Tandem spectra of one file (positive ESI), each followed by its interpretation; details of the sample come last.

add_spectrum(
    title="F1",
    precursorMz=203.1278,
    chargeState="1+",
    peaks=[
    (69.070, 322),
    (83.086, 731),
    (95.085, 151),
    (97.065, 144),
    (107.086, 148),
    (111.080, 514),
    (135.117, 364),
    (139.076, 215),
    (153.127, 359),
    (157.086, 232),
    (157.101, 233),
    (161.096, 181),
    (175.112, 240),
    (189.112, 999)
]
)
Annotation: Ion C10H19O4+, likely [M+H]+ of C10H18O4; structure open. (p = 0.94). Eluted at 7.7 min.
Peak assignments: 189.112 = C9H17O4+ | 157.086 = C8H13O3+ | 139.076 = C8H11O2+ | 111.080 = C7H11O+ | 107.086 = C8H11+ | 97.065 = C6H9O+ | 95.085 = C7H11+ | 83.086 = C6H11+ | 69.070 = C5H9+

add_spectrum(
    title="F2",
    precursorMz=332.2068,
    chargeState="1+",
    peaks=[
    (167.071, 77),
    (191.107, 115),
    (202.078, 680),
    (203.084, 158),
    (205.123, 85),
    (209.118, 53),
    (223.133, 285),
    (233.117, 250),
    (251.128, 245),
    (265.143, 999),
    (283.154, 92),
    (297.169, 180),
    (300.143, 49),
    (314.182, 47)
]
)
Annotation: Ion C16H30NO6+, likely [M+NH4]+ of C16H26O6; structure open. (p = 0.94). Eluted at 7.7 min.
Peak assignments: 297.169 = C16H25O5+ | 283.154 = C15H23O5+ | 265.143 = C15H21O4+ | 251.128 = C14H19O4+ | 233.117 = C14H17O3+ | 223.133 = C13H19O3+ | 205.123 = C13H17O2+ | 167.071 = C9H11O3+

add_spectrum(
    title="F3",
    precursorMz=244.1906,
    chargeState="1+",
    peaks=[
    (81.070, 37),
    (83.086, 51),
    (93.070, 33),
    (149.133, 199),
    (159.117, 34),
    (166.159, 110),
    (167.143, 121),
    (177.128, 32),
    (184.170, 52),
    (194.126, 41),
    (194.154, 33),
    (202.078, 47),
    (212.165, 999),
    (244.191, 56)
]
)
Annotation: Ion C13H26NO3+, likely [M+H]+ of C13H25NO3; structure open. Likely class: Fatty Acyls. (p = 0.99). Eluted at 7.7 min.
Peak assignments: 244.191 = C13H26NO3+ precursor | 212.165 = C12H22NO2+ | 184.170 = C11H22NO+ | 167.143 = C11H19O+ | 166.159 = C11H20N+ | 149.133 = C11H17+ | 83.086 = C6H11+

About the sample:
Listed for the study as a whole: Synechococcus, environmental samples
MS platform: Orbitrap Exploris 480
This injection: material: DOM extract with high algal extract (45 ug); method: Pos mode, MS2, Orbitrap Exploris 480, C18
Dataset: DOM Interlab Ring Trial LCMS - Lab 26
Tags: LCMS, DOM, Algal, Interlab
MassIVE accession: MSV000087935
